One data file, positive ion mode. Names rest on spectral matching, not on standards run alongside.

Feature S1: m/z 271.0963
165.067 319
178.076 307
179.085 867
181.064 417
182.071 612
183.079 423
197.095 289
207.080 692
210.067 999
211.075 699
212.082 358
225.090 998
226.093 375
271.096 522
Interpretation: Composition C16H15O4+; not identified further. Retention time: 3.5 min.
Annotated peaks: 271.096 = precursor; 225.090 = C15H13O2+; 211.075 = C14H11O2+; 207.080 = C15H11O+; 197.095 = C14H13O+; 183.079 = C13H11O+; 181.064 = C13H9O+; 179.085 = C14H11+

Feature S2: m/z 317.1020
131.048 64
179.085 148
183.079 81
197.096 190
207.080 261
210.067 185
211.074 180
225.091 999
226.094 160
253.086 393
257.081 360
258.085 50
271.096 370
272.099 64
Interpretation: Likely formula C17H16O6 ([M+H]+, ion C17H17O6+). Retention time: 3.6 min.
Possible structures for C17H16O6 [M+H]+ (probability): O=C(O)Cc1cc(Cc2ccc(O)c(CC(=O)O)c2)ccc1O, p=0.08; O=C(O)CCc1ccc(O)c(-c2cc(CC(=O)O)ccc2O)c1 (in silico), p=0.03; not listed, p=0.89
Annotated peaks: 271.096 = C16H15O4+; 257.081 = C15H13O4+; 253.086 = C16H13O3+; 225.091 = C15H13O2+; 211.074 = C14H11O2+; 207.080 = C15H11O+; 197.096 = C14H13O+; 183.079 = C13H11O+; 179.085 = C14H11+; 131.048 = C9H7O+

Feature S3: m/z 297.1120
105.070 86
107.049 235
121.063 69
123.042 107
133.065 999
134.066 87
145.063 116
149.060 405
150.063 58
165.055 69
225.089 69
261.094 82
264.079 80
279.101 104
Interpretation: Composition C18H17O4+; not identified further. Retention time: 3.8 min.
Possible structures for C18H18O5 [M+H-H2O]+ (probability): 4-Hydroxyenterolactone, O=C1OCC(Cc2cccc(O)c2)C1Cc1ccc(O)c(O)c1, p=0.24; 5-Hydroxyenterolactone, O=C1OCC(Cc2cccc(O)c2)C1Cc1cc(O)cc(O)c1, p=0.20; 6-Hydroxyenterolactone, O=C1OCC(Cc2cccc(O)c2)C1Cc1cc(O)ccc1O, p=0.09; 2-Hydroxyenterolactone, O=C1OCC(Cc2cccc(O)c2)C1Cc1cccc(O)c1O, p=0.04; not listed, p=0.43
Annotated peaks: 279.101 = C18H15O3+; 225.089 = C15H13O2+; 149.060 = C9H9O2+; 145.063 = C10H9O+; 133.065 = C9H9O+; 123.042 = C7H7O2+; 121.063 = C8H9O+; 107.049 = C7H7O+; 105.070 = C8H9+

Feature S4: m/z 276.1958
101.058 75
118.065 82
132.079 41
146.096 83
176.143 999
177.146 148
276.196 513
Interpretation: Composition C17H26NO2+; not identified further. Retention time: 3.9 min.
Annotated peaks: 276.196 = precursor; 176.143 = C12H18N+; 146.096 = C10H12N+; 132.079 = C9H10N+; 118.065 = C8H8N+; 101.058 = C5H9O2+

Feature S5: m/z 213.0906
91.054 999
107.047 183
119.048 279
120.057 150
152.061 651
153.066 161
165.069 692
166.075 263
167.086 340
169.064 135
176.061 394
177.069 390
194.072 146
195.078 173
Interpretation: Composition C14H13O2+; not identified further. Retention time: 3.9 min.
Annotated peaks: 195.078 = C14H11O+; 177.069 = C14H9+; 169.064 = C12H9O+; 167.086 = C13H11+; 165.069 = C13H9+; 119.048 = C8H7O+; 107.047 = C7H7O+; 91.054 = C7H7+

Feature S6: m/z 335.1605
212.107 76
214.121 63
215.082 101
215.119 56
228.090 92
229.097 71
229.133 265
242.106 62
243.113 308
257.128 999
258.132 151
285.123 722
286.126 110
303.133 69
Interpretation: Likely formula C17H22N2O5 ([M+H]+, ion C17H23N2O5+). Retention time: 3.9 min.
Annotated peaks: 303.133 = C16H19N2O4+; 285.123 = C16H17N2O3+; 257.128 = C15H17N2O2+; 243.113 = C14H15N2O2+; 229.133 = C14H17N2O+; 229.097 = C13H13N2O2+; 215.082 = C12H11N2O2+; 214.121 = C14H16NO+; 212.107 = C14H14NO+

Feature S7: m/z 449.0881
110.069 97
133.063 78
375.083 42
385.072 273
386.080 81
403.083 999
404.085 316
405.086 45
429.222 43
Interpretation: Likely formula C24H16O9 ([M+H]+, ion C24H17O9+). Retention time: 4.1 min.
Possible structures for C24H16O9 [M+H]+ (probability): CC(C(=O)O)c1c(O)cc2c(c1C(=O)O)C1(OC(=O)c3ccccc31)c1ccc(O)cc1O2, p=0.04; 11-O-Demethyl-6-deoxypradinone I, Cc1cc2c(c(O)c1C(=O)O)-c1c(cc3c(c1O)C(=O)c1cc(O)cc(O)c1C3=O)CC2O, p=0.04; CC(C(=O)O)c1ccc2c(c1C(=O)O)C(=O)OC21c2ccc(O)cc2Oc2cc(O)ccc21, p=0.04; not listed, p=0.88
Annotated peaks: 403.083 = C23H15O7+; 385.072 = C23H13O6+; 375.083 = C22H15O6+; 133.063 = C9H9O+

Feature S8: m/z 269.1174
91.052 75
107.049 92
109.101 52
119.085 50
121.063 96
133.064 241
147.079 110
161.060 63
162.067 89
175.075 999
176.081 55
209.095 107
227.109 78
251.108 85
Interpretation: Composition C17H17O3+; not identified further. Retention time: 4.4 min.
Annotated peaks: 251.108 = C17H15O2+; 209.095 = C15H13O+; 175.075 = C11H11O2+; 161.060 = C10H9O2+; 147.079 = C10H11O+; 133.064 = C9H9O+; 121.063 = C8H9O+; 119.085 = C9H11+; 107.049 = C7H7O+; 91.052 = C7H7+

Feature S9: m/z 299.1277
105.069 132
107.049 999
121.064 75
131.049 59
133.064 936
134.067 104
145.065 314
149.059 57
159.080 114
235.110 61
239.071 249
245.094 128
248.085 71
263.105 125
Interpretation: [M+H]+ of C18H18O4. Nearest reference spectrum Enterolactone, O=C1OCC(Cc2cccc(O)c2)C1Cc1cccc(O)c1; the fit is partial, so an isomer is as likely. Retention time: 4.5 min.
Annotated peaks: 263.105 = C18H15O2+; 245.094 = C18H13O+; 235.110 = C17H15O+; 159.080 = C11H11O+; 149.059 = C9H9O2+; 145.065 = C10H9O+; 133.064 = C9H9O+; 131.049 = C9H7O+; 121.064 = C8H9O+; 107.049 = C7H7O+; 105.069 = C8H9+

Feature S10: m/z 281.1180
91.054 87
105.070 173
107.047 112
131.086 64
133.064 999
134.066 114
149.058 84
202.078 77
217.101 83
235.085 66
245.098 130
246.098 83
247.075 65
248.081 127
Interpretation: Composition C18H17O3+; not identified further. Retention time: 4.5 min.
Possible structures (probability): Enterolactone, O=C1OCC(Cc2cccc(O)c2)C1Cc1cccc(O)c1 as [M+H-H2O]+, p=0.30; O=C1c2ccc(O)cc2CC12CCc1cc(O)ccc1C2 as [M+H]+, p=0.05; CC1c2cc(O)ccc2C(=O)C12Cc1ccc(O)cc1C2 as [M+H]+, p=0.04; not listed, p=0.61
Annotated peaks: 247.075 = C17H11O2+; 217.101 = C17H13+; 149.058 = C9H9O2+; 133.064 = C9H9O+; 131.086 = C10H11+; 107.047 = C7H7O+; 105.070 = C8H9+; 91.054 = C7H7+

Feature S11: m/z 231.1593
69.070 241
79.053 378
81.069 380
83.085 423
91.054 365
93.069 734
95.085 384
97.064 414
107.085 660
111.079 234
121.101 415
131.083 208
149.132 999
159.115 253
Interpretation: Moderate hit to Dodecanedioic acid, O=C(O)CCCCCCCCCCC(=O)O; C12H22O4 as [M+H]+. The formula is firmer than the structure. Chain isomers are possible. Retention time: 4.8 min.
Annotated peaks: 159.115 = C12H15+; 149.132 = C11H17+; 121.101 = C9H13+; 111.079 = C7H11O+; 107.085 = C8H11+; 97.064 = C6H9O+; 95.085 = C7H11+; 93.069 = C7H9+; 91.054 = C7H7+; 83.085 = C6H11+; 81.069 = C6H9+; 79.053 = C6H7+; 69.070 = C5H9+

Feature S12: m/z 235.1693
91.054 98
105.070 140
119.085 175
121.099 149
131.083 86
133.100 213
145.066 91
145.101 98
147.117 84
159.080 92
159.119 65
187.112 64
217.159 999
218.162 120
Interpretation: Likely formula C15H22O2 ([M+H]+, ion C15H23O2+). Retention time: 4.9 min.
Annotated peaks: 217.159 = C15H21O+; 187.112 = C13H15O+; 147.117 = C11H15+; 145.101 = C11H13+; 133.100 = C10H13+; 131.083 = C10H11+; 121.099 = C9H13+; 119.085 = C9H11+; 105.070 = C8H9+; 91.054 = C7H7+

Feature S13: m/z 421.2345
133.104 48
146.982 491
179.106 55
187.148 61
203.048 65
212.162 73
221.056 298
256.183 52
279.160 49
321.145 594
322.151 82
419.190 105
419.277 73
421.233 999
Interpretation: [M+Na]+ of C18H39O7P. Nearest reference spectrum Tri(butoxyethyl)phosphate, CCCCOCCOP(=O)(OCCOCCCC)OCCOCCCC; the fit is partial, so an isomer is as likely. Retention time: 6.7 min.
Annotated peaks: 421.233 = precursor; 321.145 = C12H27NaO6P+

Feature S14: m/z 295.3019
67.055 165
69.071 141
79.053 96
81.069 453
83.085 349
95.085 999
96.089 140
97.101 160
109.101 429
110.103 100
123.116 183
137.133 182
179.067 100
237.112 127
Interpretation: Composition C20H39O+; not identified further. Retention time: 7.3 min.
Annotated peaks: 137.133 = C10H17+; 123.116 = C9H15+; 109.101 = C8H13+; 97.101 = C7H13+; 95.085 = C7H11+; 83.085 = C6H11+; 81.069 = C6H9+; 79.053 = C6H7+; 69.071 = C5H9+; 67.055 = C5H7+

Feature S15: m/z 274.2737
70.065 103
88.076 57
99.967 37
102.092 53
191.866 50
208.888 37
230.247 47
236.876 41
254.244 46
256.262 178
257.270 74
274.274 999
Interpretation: Composition C16H36NO2+; not identified further. Retention time: 12.2 min.
Possible structures (probability): Palmitic acid, CCCCCCCCCCCCCCCC(=O)O as [M+NH4]+, p=0.30; Lauryldiethanolamine, CCCCCCCCCCCCN(CCO)CCO as [M+H]+, p=0.12; not listed, p=0.58
Annotated peaks: 274.274 = precursor; 256.262 = C16H34NO+; 230.247 = C14H32NO+; 102.092 = C5H12NO+; 88.076 = C4H10NO+; 70.065 = C4H8N+

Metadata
Organism or sample type: Ceratotherium simum simum
Instrument: maXis
Preparation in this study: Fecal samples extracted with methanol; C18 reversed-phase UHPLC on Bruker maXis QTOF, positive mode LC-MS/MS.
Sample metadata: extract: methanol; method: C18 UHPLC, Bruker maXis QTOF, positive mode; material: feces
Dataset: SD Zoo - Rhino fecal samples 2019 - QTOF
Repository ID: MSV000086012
